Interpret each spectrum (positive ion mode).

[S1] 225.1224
60.0445:8 C2H6NO+,
69.0699:20 C5H9+,
83.0601:18 C4H7N2+,
84.0442:58 C4H6NO+,
88.0392:8 C3H6NO2+,
91.0541:10 C7H7+,
92.0574:13,
101.0709:12 C4H9N2O+,
106.0497:23 C3H8NO3+,
107.0533:7,
111.0438:15 C6H7O2+,
114.0911:100 C6H12NO+,
123.0440:7 C7H7O2+,
125.0708:13 C6H9N2O+,
129.0655:19 C5H9N2O2+ (C6H8O lost),
130.0498:10 C5H8NO3+ (C6H9N lost),
133.1006:8 C10H13+ (CH4N2O3 lost),
161.0955:14,
179.1186:9,
189.0898:7,
207.1128:19 C11H15N2O2+ (H2O lost),
225.1234:65 C11H17N2O3+ precursor
What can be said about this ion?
Composition C11H17N2O3+; not identified further. Class: Carboxylic acids and derivatives. Confidence 1.00. Eluted at 9.3 min.

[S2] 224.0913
60.0446:29 C2H6NO+,
62.9818:2,
88.0392:31 C3H6NO2+,
91.0541:49 C7H7+,
106.0498:100 C3H8NO3+,
135.0437:4,
153.0544:3,
178.0860:5 C10H12NO2+ (CH2O2 lost),
206.0810:10 C11H12NO3+ (H2O lost),
206.1001:2,
206.1178:3,
224.0899:11 C11H14NO4+ precursor
Identity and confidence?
Likely formula C11H13NO4 ([M+H]+, ion C11H14NO4+). Class: Carboxylic acids and derivatives. Confidence 0.99. Eluted at 9.4 min.
Chance of each structure for C11H13NO4 [M+H]+: phenylacetylserine, O=C(Cc1ccccc1)NC(CO)C(=O)O (0.22) | none of these (0.78)

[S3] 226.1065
55.0181:4,
69.0699:17 C5H9+,
84.0443:17 C4H6NO+,
97.0646:13 C6H9O+,
102.0548:12 C4H8NO2+,
114.0912:2,
115.0946:2,
130.0497:100 C5H8NO3+ (C6H8O lost),
226.1068:13 C11H16NO4+ precursor
Annotation?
Composition C11H16NO4+; not identified further. Class: Carboxylic acids and derivatives. Confidence 1.00. Eluted at 9.4 min.

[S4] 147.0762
84.0442:100 C4H6NO+ (CH5NO2 lost),
91.0540:5,
101.0708:9 C4H9N2O+ (CH2O2 lost),
102.0547:4 C4H8NO2+ (CH3NO lost),
105.0697:3,
119.0488:4,
119.0853:3,
123.9645:2,
130.0497:97 C5H8NO3+ (NH3 lost),
147.0786:11
Best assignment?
Glutamine, C5H10N2O3, [M+H]+, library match (level 2). SMILES OC(=O)C(N)CCC(N)=O. Compound class: Organic acids and derivatives > Carboxylic acids and derivatives. Eluted at 9.4 min.

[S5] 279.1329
82.0650:21 C5H8N+,
84.0807:9 C5H10N+,
94.0649:9 C6H8N+,
122.0598:36 C7H8NO+,
128.0704:21 C6H10NO2+,
134.0961:28 C9H12N+,
146.0962:23 C10H12N+,
148.0755:11 C9H10NO+,
148.1118:65 C10H14N+,
158.0962:8 C11H12N+,
163.1227:12 C10H15N2+,
170.0808:8 C8H12NO3+,
174.0911:10 C11H12NO+,
175.1227:100 C11H15N2+,
191.1176:30 C11H15N2O+ (C3H4O3 lost),
192.1015:26 C11H14NO2+ (C3H5NO2 lost),
209.1280:11 C11H17N2O2+ (C3H2O2 lost),
219.1123:23 C12H15N2O2+ (C2H4O2 lost),
237.1228:41 C12H17N2O3+ (C2H2O lost),
251.1382:15 C13H19N2O3+ (CO lost),
262.1182:8,
279.1330:16 C14H19N2O4+ precursor
Annotation?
Ion formula probably C14H19N2O4+. Confidence 0.52. Eluted at 9.4 min.

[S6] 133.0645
55.0181:1,
79.0541:2 C6H7+ (C3H2O lost),
88.0214:1,
91.0540:5 C7H7+ (C2H2O lost),
103.0541:1,
105.0336:1,
105.0697:45 C8H9+ (CO lost),
115.0538:1,
133.0646:100 C9H9O+ precursor
Best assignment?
Composition C9H9O+; not identified further. Confidence 1.00. Eluted at 9.4 min.

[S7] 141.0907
55.0545:3 C4H7+ (C4H6O2 lost),
57.0337:9 C3H5O+ (C5H8O lost),
67.0543:11 C5H7+ (C3H6O2 lost),
67.9348:2,
71.0491:4 C4H7O+ (C4H6O lost),
81.0334:4 C5H5O+ (C3H8O lost),
81.0698:14 C6H9+ (C2H4O2 lost),
83.0491:4 C5H7O+ (C3H6O lost),
85.0284:3 C4H5O2+ (C4H8 lost),
93.0697:2 C7H9+ (CH4O2 lost),
95.0125:8,
95.0488:5 C6H7O+ (C2H6O lost),
95.0603:10,
95.0854:43 C7H11+ (CH2O2 lost),
97.0647:2,
99.0439:35 C5H7O2+ (C3H6 lost),
100.0241:9,
118.0351:3,
123.0550:3,
123.0803:15 C8H11O+ (H2O lost),
139.0588:2,
141.0908:100 C8H13O2+ precursor
Which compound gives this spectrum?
Composition C8H13O2+; not identified further. Confidence 0.99. Eluted at 9.5 min.

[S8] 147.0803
55.0182:2 C3H3O+ (C7H8 lost),
55.0544:1,
64.9273:1,
79.0541:2 C6H7+ (C4H4O lost),
84.0443:5,
91.0541:20 C7H7+ (C3H4O lost),
101.0792:1,
103.0539:1,
105.0698:6 C8H9+ (C2H2O lost),
107.0490:7 C7H7O+ (C3H4 lost),
117.0697:3 C9H9+ (CH2O lost),
119.0492:5 C8H7O+ (C2H4 lost),
119.0854:22 C9H11+ (CO lost),
123.9642:5,
124.0149:5,
128.9504:2,
129.0698:3 C10H9+ (H2O lost),
130.0498:6,
132.0566:4 C9H8O+•,
142.0257:1,
145.0644:1,
147.0802:100 C10H11O+ precursor
Annotation?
Composition C10H11O+; not identified further. Confidence 1.00. Eluted at 9.5 min.

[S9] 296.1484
60.0809:4,
85.0282:100 C4H5O2+,
135.0437:30 C8H7O2+,
144.1017:3,
153.0544:54 C8H9O3+,
237.0752:99 C12H13O5+ (C3H9N lost),
296.1486:60 C15H22NO5+ precursor
Best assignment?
Composition C15H22NO5+; not identified further. Confidence 0.98. Eluted at 9.5 min.

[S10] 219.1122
120.0806:100 C8H10N+ (C4H5NO2 lost),
145.1010:3,
146.0961:8 C10H12N+ (C2H3NO2 lost),
159.1164:3,
174.0913:8 C11H12NO+ (CH3NO lost),
191.1178:19 C11H15N2O+ (CO lost),
201.1273:2,
201.1633:7,
219.1124:37 C12H15N2O2+ precursor
Which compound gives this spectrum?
Likely formula C12H14N2O2 ([M+H]+, ion C12H15N2O2+). Confidence 0.93. Eluted at 9.5 min.
Chance of each structure for C12H14N2O2 [M+H]+: Cyclo(L-Phe-Ala), CC1NC(=O)C(Cc2ccccc2)NC1=O (0.11) | none of these (0.89)

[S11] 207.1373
85.0646:19 C5H9O+,
95.0854:88 C7H11+,
105.0697:17 C8H9+,
107.0855:18 C8H11+,
113.0596:12 C6H9O2+ (C7H10 lost),
119.0854:40 C9H11+ (C4H8O2 lost),
121.1009:17 C9H13+ (C4H6O2 lost),
123.0802:90 C8H11O+ (C5H8O lost),
133.0650:21 C9H9O+ (C4H10O lost),
133.1011:16 C10H13+ (C3H6O2 lost),
143.0853:16 C11H11+ (C2H8O2 lost),
147.0801:54 C10H11O+ (C3H8O lost),
147.1166:35 C11H15+ (C2H4O2 lost),
149.0959:60 C10H13O+ (C3H6O lost),
161.0595:23,
161.0961:50 C11H13O+ (C2H6O lost),
161.1321:48 C12H17+ (CH2O2 lost),
165.1275:16 C11H17O+ (C2H2O lost),
179.1060:12 C11H15O2+ (C2H4 lost),
189.0902:45,
189.1271:48 C13H17O+ (H2O lost),
207.1378:100 C13H19O2+ precursor
Annotation?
Composition C13H19O2+; not identified further. Confidence 1.00. Eluted at 9.5 min.
Chance of each structure for C13H18O2 [M+H]+: 4-Oxo-b-ionone, CC(=O)C=CC1=C(C)C(=O)CCC1(C)C (0.08) | 3,5,5-trimethyl-4-[(E)-3-oxobut-1-enyl]cyclohex-2-en-1-one, CC(=O)C=CC1C(C)=CC(=O)CC1(C)C (0.05) | none of these (0.87)

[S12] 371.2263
87.0438:4,
89.0595:100 C4H9O2+,
133.0857:70 C6H13O3+,
177.1122:15 C8H17O4+,
195.0654:6 C10H11O4+,
195.0988:10,
195.1351:15,
199.0208:3,
217.0314:5,
371.2267:6 C16H35O9+ precursor
What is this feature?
C16H34O9, seen as [M+H]+; assigned to Octaethylene glycol, OCCOCCOCCOCCOCCOCCOCCOCCO. Class: Organooxygen compounds. Confidence 0.90. Eluted at 9.5 min.
Chance of each structure for C16H34O9 [M+H]+: Octaethylene glycol, OCCOCCOCCOCCOCCOCCOCCOCCO (0.90) | none of these (0.10)

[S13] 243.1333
84.0443:56 C4H6NO+,
86.0963:83 C5H12N+,
129.0656:11 C5H9N2O2+,
130.0497:8 C5H8NO3+,
132.1017:100 C6H14NO2+,
141.0659:8 C6H9N2O2+,
163.0388:2,
197.1281:92 C10H17N2O2+ (CH2O2 lost),
225.1265:3,
243.1340:25 C11H19N2O4+ precursor
Identity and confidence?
Likely formula C11H18N2O4 ([M+H]+, ion C11H19N2O4+). Confidence 0.82. Eluted at 9.5 min.
Chance of each structure for C11H18N2O4 [M+H]+: 3-(5-butan-2-yl-3,6-dioxopiperazin-2-yl)propanoic acid, CCC(C)C1NC(=O)C(CCC(=O)O)NC1=O (0.05) | PyroglutamylIsoleucine, CCC(C)C(NC(=O)C1CCC(=O)N1)C(=O)O (0.05) | Pyroglutamylleucine, CC(C)CC(NC(=O)C1CCC(=O)N1)C(=O)O (0.05) | none of these (0.85)

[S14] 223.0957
99.0439:3,
103.0542:2,
111.0051:3,
117.0696:3,
131.0490:57 C9H7O+ (C3H8O3 lost),
137.0596:22 C8H9O2+ (C4H6O2 lost),
139.0575:5,
145.0644:9 C10H9O+ (C2H6O3 lost),
148.0473:2,
149.0956:3,
150.0793:3,
161.0596:6 C10H9O2+ (C2H6O2 lost),
163.0751:100 C10H11O2+ (C2H4O2 lost),
177.0893:10,
177.1026:4,
181.0858:4,
187.0606:2,
205.0844:20,
205.1229:3,
223.0949:18 C12H15O4+ precursor
What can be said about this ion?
Likely formula C12H14O4 ([M+H]+, ion C12H15O4+). Class: Phenols. Confidence 0.84. Eluted at 9.5 min.

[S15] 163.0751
79.0541:7 C6H7+ (C4H4O2 lost),
91.0541:8 C7H7+ (C3H4O2 lost),
93.0698:7 C7H9+ (C3H2O2 lost),
103.0538:5 C8H7+ (C2H4O2 lost),
105.0696:4 C8H9+ (C2H2O2 lost),
107.0490:29 C7H7O+ (C3H4O lost),
107.0853:10 C8H11+ (C2O2 lost),
115.0541:2 C9H7+ (CH4O2 lost),
116.9664:3,
117.0197:2,
117.0697:17 C9H9+ (CH2O2 lost),
119.0855:5 C9H11+ (CO2 lost),
121.0647:9 C8H9O+ (C2H2O lost),
121.1007:3,
131.0492:12 C9H7O+ (CH4O lost),
135.0438:5 C8H7O2+ (C2H4 lost),
135.0803:58 C9H11O+ (CO lost),
135.1165:3,
139.9823:8,
145.0647:13 C10H9O+ (H2O lost),
145.1007:2,
163.0750:100 C10H11O2+ precursor
What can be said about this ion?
Composition C10H11O2+; not identified further. Confidence 1.00. Co-elutes with S14, which gives this ion as a fragment: possibly formed in the source. Eluted at 9.6 min.

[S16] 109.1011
53.0389:10 C4H5+ (C4H8 lost),
55.0545:7 C4H7+ (C4H6 lost),
65.0387:4 C5H5+ (C3H8 lost),
67.0543:93 C5H7+ (C3H6 lost),
69.0700:4 C5H9+ (C3H4 lost),
79.0542:31 C6H7+ (C2H6 lost),
81.0335:12,
81.0698:66 C6H9+ (C2H4 lost),
86.0066:2,
91.0543:6,
94.0412:4,
95.0493:2,
107.0490:3,
107.0854:3,
109.1011:100 C8H13+ precursor
What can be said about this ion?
Composition C8H13+; not identified further. Confidence 1.00. Eluted at 9.6 min.

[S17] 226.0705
86.0964:4,
88.0392:10 C3H6NO2+,
106.0497:6 C3H8NO3+,
121.0283:100 C7H5O2+,
125.0598:7 C7H9O2+,
126.0628:7,
150.0908:5,
162.0997:3,
166.0317:3,
166.0938:3,
190.0934:3,
208.0606:4,
208.1024:3,
226.0701:3 C10H12NO5+ precursor
Which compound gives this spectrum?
Likely formula C10H11NO5 ([M+H]+, ion C10H12NO5+). Confidence 0.94. Eluted at 9.6 min.
Chance of each structure for C10H11NO5 [M+H]+: 3-hydroxy-2-[(4-hydroxybenzoyl)amino]propanoic acid, O=C(NC(CO)C(=O)O)c1ccc(O)cc1 (0.07) | Madurastatin B2, O=C(NC(CO)C(=O)O)c1ccccc1O (0.06) | 2-amino-3-(2-hydroxybenzoyl)oxypropanoic acid, NC(COC(=O)c1ccccc1O)C(=O)O (0.04) | none of these (0.83)

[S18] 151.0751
55.0181:9 C3H3O+ (C6H8O lost),
57.0338:8 C3H5O+ (C6H6O lost),
67.0543:28 C5H7+ (C4H4O2 lost),
79.0542:13 C6H7+ (C3H4O2 lost),
81.0698:23 C6H9+ (C3H2O2 lost),
91.0541:25 C7H7+ (C2H4O2 lost),
93.0697:18 C7H9+ (C2H2O2 lost),
95.0490:22 C6H7O+ (C3H4O lost),
95.0854:75 C7H11+ (C2O2 lost),
105.0698:59 C8H9+ (CH2O2 lost),
107.0491:12 C7H7O+ (C2H4O lost),
107.0856:18 C8H11+ (CO2 lost),
109.0648:26 C7H9O+ (C2H2O lost),
109.1010:11,
119.0489:8 C8H7O+ (CH4O lost),
123.0440:17 C7H7O2+ (C2H4 lost),
123.0803:95 C8H11O+ (CO lost),
128.0191:16,
133.0650:19 C9H9O+ (H2O lost),
133.1012:13,
136.0757:11,
151.0752:100 C9H11O2+ precursor
Which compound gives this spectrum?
Composition C9H11O2+; not identified further. Possibly formed in the source. Confidence 1.00. Eluted at 9.6 min.

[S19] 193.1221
91.0540:11 C7H7+,
93.0696:10 C7H9+,
95.0853:6 C7H11+ (C5H6O2 lost),
97.0645:11 C6H9O+ (C6H8O lost),
105.0698:20 C8H9+ (C4H8O2 lost),
107.0854:10 C8H11+ (C4H6O2 lost),
109.0644:9 C7H9O+ (C5H8O lost),
119.0853:21 C9H11+ (C3H6O2 lost),
131.0853:11 C10H11+ (C2H6O2 lost),
133.0646:13 C9H9O+ (C3H8O lost),
133.1009:97 C10H13+ (C2H4O2 lost),
135.0803:9 C9H11O+ (C3H6O lost),
137.0959:9 C9H13O+ (C3H4O lost),
147.0801:11 C10H11O+ (C2H6O lost),
147.1167:54 C11H15+ (CH2O2 lost),
151.0751:9 C9H11O2+ (C3H6 lost),
151.1116:9 C10H15O+ (C2H2O lost),
157.1005:11 C12H13+ (2 H2O lost),
165.0904:8 C10H13O2+ (C2H4 lost),
175.0750:8,
175.1115:50 C12H15O+ (H2O lost),
193.1220:100 C12H17O2+ precursor
What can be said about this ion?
Composition C12H17O2+; not identified further. Confidence 1.00. Eluted at 9.7 min.

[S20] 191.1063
55.0181:2 C3H3O+,
67.0543:2 C5H7+,
91.0540:2 C7H7+,
95.0489:2 C6H7O+ (C6H8O lost),
105.0697:2 C8H9+ (C4H6O2 lost),
107.0490:3 C7H7O+ (C5H8O lost),
117.0693:2 C9H9+ (C3H6O2 lost),
119.0853:4 C9H11+ (C3H4O2 lost),
121.1009:2 C9H13+ (C3H2O2 lost),
129.0699:2 C10H9+ (C2H6O2 lost),
131.0853:21 C10H11+ (C2H4O2 lost),
133.1011:4 C10H13+ (C2H2O2 lost),
135.0802:3 C9H11O+ (C3H4O lost),
145.1010:16 C11H13+ (CH2O2 lost),
147.0805:5 C10H11O+ (C2H4O lost),
149.0959:4 C10H13O+ (C2H2O lost),
155.0851:5 C12H11+ (2 H2O lost),
163.0753:2 C10H11O2+ (C2H4 lost),
163.1113:15 C11H15O+ (CO lost),
173.0958:22 C12H13O+ (H2O lost),
173.1320:3,
191.1063:100 C12H15O2+ precursor
What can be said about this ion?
Composition C12H15O2+; not identified further. Confidence 1.00. Eluted at 9.8 min.

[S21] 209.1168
95.0490:24 C6H7O+,
99.0439:15 C5H7O2+,
107.0854:18 C8H11+,
121.0647:13 C8H9O+ (C4H8O2 lost),
121.1012:16 C9H13+ (C3H4O3 lost),
131.0854:32 C10H11+ (C2H6O3 lost),
135.1167:13 C10H15+ (C2H2O3 lost),
145.1010:26 C11H13+ (CH2O2 + H2O lost),
149.0594:16 C9H9O2+ (C3H8O lost),
149.0958:48 C10H13O+ (C2H4O2 lost),
151.1115:14 C10H15O+ (C2H2O2 lost),
153.0545:22 C8H9O3+ (C4H8 lost),
153.0904:22 C9H13O2+ (C3H4O lost),
153.1385:37,
163.1113:36 C11H15O+ (CH2O2 lost),
173.0957:20 C12H13O+ (2 H2O lost),
181.1334:37,
191.0529:13,
191.0700:18,
191.1062:100 C12H15O2+ (H2O lost),
191.1425:28,
209.1168:78 C12H17O3+ precursor
Annotation?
Composition C12H17O3+; not identified further. Confidence 0.99. Eluted at 9.8 min.

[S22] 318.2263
60.0809:8 C3H10N+,
69.0698:4 C5H9+,
81.0701:3 C6H9+,
84.0444:4 C4H6NO+,
85.0283:35 C4H5O2+,
97.1008:3 C7H13+,
111.1163:3 C8H15+,
120.0808:4 C8H10N+,
121.1007:3 C9H13+,
130.0497:3 C5H8NO3+,
139.1115:27 C9H15O+,
157.1223:19 C9H17O2+,
166.0858:6 C9H12NO2+,
199.1326:3 C11H19O3+,
229.0311:4,
231.1124:7,
241.1430:11 C13H21O4+ (C3H11NO lost),
272.0742:4,
277.1164:6,
301.0520:5,
301.1347:3,
318.2268:100 C16H32NO5+ precursor
Which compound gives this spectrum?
Level 3: CAR 9:0;O | C16H31NO5 | [M+H]+. Eluted at 9.9 min.

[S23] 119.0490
65.0387:3,
91.0541:100 C7H7+ (CO lost),
107.0489:3,
109.0647:17,
117.0698:4,
119.0490:49 C8H7O+ precursor
What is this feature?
Composition C8H7O+; not identified further. Confidence 1.00. Eluted at 10.0 min.

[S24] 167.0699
67.0542:4 C5H7+,
79.0541:11 C6H7+ (C3H4O3 lost),
81.0697:6 C6H9+ (C3H2O3 lost),
91.0542:4,
93.0698:24 C7H9+ (C2H2O3 lost),
97.0649:4,
105.0698:4 C8H9+ (CH2O3 lost),
107.0854:24,
111.0439:11 C6H7O2+ (C3H4O lost),
111.0802:5 C7H11O+ (C2O2 lost),
121.0647:12 C8H9O+ (CH2O2 lost),
121.1010:42,
123.0916:5,
124.0504:12,
125.0594:11 C7H9O2+ (C2H2O lost),
131.0849:4,
139.0752:100 C8H11O2+ (CO lost),
139.1107:4,
142.0609:6,
149.0594:5 C9H9O2+ (H2O lost),
149.0959:28,
167.0700:68 C9H11O3+ precursor
Identity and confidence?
Composition C9H11O3+; not identified further. Confidence 1.00. Eluted at 10.0 min.

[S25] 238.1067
56.0497:13 C3H6N+,
74.0599:35 C3H8NO+,
91.0541:49 C7H7+ benzyl/tropylium,
102.0548:61 C4H8NO2+,
120.0653:100 C4H10NO3+,
163.0751:3,
192.1015:7 C11H14NO2+ (CH2O2 lost),
220.0963:12 C12H14NO3+ (H2O lost),
238.1060:8 C12H16NO4+ precursor
Identity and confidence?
C12H15NO4, [M+H]+, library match (level 2). SMILES CC(O)C(NC(=O)Cc1ccccc1)C(=O)O. Eluted at 10.0 min.

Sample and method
Sample origin: Homo sapiens
Method: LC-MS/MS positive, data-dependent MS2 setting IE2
Material: urine
Treatment: nonsmokers
Title: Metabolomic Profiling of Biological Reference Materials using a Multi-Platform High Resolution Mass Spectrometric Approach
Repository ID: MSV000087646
